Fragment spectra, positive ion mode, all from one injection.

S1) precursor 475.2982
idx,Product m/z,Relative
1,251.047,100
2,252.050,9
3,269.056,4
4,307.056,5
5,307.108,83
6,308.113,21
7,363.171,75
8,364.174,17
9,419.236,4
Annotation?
Likely formula C28H43O4P ([M+H]+, ion C28H44O4P+). Likely class: Organic phosphoric acids and derivatives. Confidence 0.90. Observed at 8.2 min.
Candidates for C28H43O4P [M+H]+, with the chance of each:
  bis(2,4-ditert-butylphenyl) hydrogen phosphate, CC(C)(C)c1ccc(OP(=O)(O)Oc2ccc(C(C)(C)C)cc2C(C)(C)C)c(C(C)(C)C)c1, p=0.30
  bis(2,6-ditert-butylphenyl) hydrogen phosphate, CC(C)(C)c1cccc(C(C)(C)C)c1OP(=O)(O)Oc1c(C(C)(C)C)cccc1C(C)(C)C, p=0.07
  CC(C)(C)CC(C)(C)c1ccc(OP(=O)(O)Oc2ccc(C(C)(C)CC(C)(C)C)cc2)cc1, p=0.04
  bis(3,5-ditert-butylphenyl) hydrogen phosphate, CC(C)(C)c1cc(OP(=O)(O)Oc2cc(C(C)(C)C)cc(C(C)(C)C)c2)cc(C(C)(C)C)c1, p=0.03
  none of these, p=0.56
Assigned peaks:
  251.047 = C12H12O4P+
  363.171 = C20H28O4P+
  419.236 = C24H36O4P+ (loss of C4H8)

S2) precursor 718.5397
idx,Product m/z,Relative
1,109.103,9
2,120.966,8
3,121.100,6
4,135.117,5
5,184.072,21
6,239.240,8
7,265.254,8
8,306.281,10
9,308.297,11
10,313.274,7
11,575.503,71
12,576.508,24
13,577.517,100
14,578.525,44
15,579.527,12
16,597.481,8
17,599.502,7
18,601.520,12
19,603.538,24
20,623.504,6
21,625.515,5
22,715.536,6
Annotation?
Composition C39H77NO8P+; not identified further. Likely class: Glycerophospholipids. Confidence 1.00. Observed at 9.5 min.
Assigned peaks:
  121.100 = C9H13+
  135.117 = C10H15+
  184.072 = C5H15NO4P+
  265.254 = C18H33O+
  306.281 = C20H36NO+
  313.274 = C19H37O3+
  575.503 = C37H67O4+
  577.517 = C37H69O4+
  578.525 = C33H73NO4P+
  625.515 = C34H74O7P+ (loss of C5H3NO)

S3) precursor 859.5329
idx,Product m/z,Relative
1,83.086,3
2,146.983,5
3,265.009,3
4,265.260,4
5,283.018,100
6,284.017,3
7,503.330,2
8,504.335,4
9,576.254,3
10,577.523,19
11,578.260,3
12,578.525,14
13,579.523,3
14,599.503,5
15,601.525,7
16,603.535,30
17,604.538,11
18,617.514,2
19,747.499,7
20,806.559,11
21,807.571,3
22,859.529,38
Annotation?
Likely formula C43H81O13P ([M+Na]+, ion C43H81NaO13P+). Likely class: Glycerophospholipids. Confidence 0.95. Observed at 8.0 min.
Assigned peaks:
  146.983 = C4H4O4P+
  283.018 = C6H13NaO9P+
  859.529 = precursor

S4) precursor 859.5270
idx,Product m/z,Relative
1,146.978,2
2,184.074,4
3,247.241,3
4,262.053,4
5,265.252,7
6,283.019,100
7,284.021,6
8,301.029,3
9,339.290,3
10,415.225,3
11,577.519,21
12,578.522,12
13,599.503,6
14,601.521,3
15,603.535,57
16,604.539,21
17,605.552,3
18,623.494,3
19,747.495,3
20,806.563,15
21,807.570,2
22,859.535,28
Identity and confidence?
Likely formula C43H81O13P ([M+Na]+, ion C43H81NaO13P+). Likely class: Glycerophospholipids. Confidence 0.94. Observed at 8.6 min.
Assigned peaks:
  265.252 = C18H33O+
  283.019 = C6H13NaO9P+
  859.535 = precursor

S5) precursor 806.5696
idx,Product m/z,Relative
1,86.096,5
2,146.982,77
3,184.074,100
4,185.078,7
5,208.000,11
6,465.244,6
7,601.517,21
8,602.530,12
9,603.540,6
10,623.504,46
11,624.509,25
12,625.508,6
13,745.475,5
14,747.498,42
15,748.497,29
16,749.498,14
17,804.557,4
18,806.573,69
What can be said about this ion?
Likely formula C46H80NO8P ([M+H]+, ion C46H81NO8P+). Likely class: Glycerophospholipids. Confidence 0.93. Observed at 9.8 min.
Assigned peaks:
  86.096 = C5H12N+
  184.074 = C5H15NO4P+
  208.000 = C5H7NO6P+
  601.517 = C39H69O4+
  747.498 = C43H72O8P+ (loss of C3H9N)
  806.573 = precursor

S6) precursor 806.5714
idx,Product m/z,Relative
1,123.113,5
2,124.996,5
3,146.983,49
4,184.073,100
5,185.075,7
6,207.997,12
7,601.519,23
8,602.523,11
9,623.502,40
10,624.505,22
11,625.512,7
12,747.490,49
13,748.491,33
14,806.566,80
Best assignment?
Likely formula C46H80NO8P ([M+H]+, ion C46H81NO8P+). Likely class: Glycerophospholipids. Confidence 0.93. Observed at 9.8 min.
Assigned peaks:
  184.073 = C5H15NO4P+
  601.519 = C39H69O4+
  748.491 = C42H71NO8P+ (loss of C4H10)
  806.566 = precursor

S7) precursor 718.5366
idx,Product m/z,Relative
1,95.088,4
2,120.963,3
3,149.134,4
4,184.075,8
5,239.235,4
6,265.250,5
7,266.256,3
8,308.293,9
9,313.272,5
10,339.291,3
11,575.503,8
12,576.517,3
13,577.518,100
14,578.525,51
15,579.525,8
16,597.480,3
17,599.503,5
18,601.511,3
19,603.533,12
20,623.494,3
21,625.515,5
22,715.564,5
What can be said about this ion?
Composition C39H77NO8P+; not identified further. Likely class: Glycerophospholipids. Confidence 1.00. Observed at 9.2 min.
Assigned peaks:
  184.075 = C12H10NO+
  308.293 = C20H38NO+
  575.503 = C37H67O4+
  577.518 = C37H69O4+
  578.525 = C33H73NO4P+
  625.515 = C34H74O7P+ (loss of C5H3NO)

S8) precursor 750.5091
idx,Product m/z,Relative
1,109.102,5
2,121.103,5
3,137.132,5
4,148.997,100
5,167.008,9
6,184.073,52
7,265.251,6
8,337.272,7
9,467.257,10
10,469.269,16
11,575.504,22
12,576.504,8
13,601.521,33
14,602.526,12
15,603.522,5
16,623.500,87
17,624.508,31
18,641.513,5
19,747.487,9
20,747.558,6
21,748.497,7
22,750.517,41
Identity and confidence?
Level 3: PC 34:6 | C42H72NO8P | [M+H]+. Only the total of carbons and double bonds is known. Observed at 9.5 min.
Assigned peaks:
  109.102 = C8H13+
  137.132 = C10H17+
  184.073 = C5H15NO4P+
  337.272 = C21H37O3+
  467.257 = C25H40O6P+
  469.269 = C25H42O6P+
  575.504 = C37H67O4+
  601.521 = C39H69O4+
  641.513 = C41H69O5+

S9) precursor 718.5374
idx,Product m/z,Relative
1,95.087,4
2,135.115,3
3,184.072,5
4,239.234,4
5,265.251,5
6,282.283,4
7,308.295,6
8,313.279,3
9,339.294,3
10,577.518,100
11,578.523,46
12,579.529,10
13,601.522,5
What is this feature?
PE 34:1, C39H76NO8P, [M+H]+; phosphatidylethanolamine by its class-specific fragments. Observed at 8.6 min.
Assigned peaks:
  308.295 = C20H38NO+
  577.518 = C37H69O4+

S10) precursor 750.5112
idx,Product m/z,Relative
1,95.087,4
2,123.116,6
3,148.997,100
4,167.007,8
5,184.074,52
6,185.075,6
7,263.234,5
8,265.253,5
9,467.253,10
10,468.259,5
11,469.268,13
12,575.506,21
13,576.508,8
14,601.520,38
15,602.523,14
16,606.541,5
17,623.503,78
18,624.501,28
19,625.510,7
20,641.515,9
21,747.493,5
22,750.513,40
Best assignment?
Lipid: PC 34:6 (C42H72NO8P, [M+H]+). Sum composition; the individual chains are not resolved. Observed at 9.6 min.
Assigned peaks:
  123.116 = C9H15+
  184.074 = C5H15NO4P+
  265.253 = C18H33O+
  575.506 = C37H67O4+
  601.520 = C39H69O4+
  623.503 = C41H67O4+
  624.501 = C40H66NO4+
  641.515 = C41H69O5+
  750.513 = precursor

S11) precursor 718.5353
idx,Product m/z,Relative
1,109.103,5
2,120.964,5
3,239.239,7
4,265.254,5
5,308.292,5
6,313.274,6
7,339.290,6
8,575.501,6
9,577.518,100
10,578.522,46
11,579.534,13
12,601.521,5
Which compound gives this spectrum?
Lipid: PE 34:1 (C39H76NO8P, [M+H]+). Sum composition; the individual chains are not resolved. Observed at 8.1 min.
Assigned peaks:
  265.254 = C18H33O+
  313.274 = C19H37O3+
  339.290 = C21H39O3+
  577.518 = C37H69O4+
  579.534 = C37H71O4+

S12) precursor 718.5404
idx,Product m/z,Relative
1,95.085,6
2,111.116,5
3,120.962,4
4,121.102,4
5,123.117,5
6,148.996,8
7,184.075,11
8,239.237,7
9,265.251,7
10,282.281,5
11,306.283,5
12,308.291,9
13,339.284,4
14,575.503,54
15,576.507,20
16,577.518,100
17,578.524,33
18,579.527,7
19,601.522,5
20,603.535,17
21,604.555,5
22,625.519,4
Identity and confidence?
Composition C39H77NO8P+; not identified further. Likely class: Glycerophospholipids. Confidence 0.99. Observed at 9.4 min.
Assigned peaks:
  95.085 = C7H11+
  123.117 = C9H15+
  184.075 = C12H10NO+
  239.237 = C16H31O+
  575.503 = C37H67O4+
  577.518 = C37H69O4+

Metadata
Mass spectrometer: maXis
Run details: method: C18 RP-UHPLC, positive mode LC-MS/MS, Bruker maXis Impact; run type: blank
Study: GFOP - Food - Plate22 grain complex
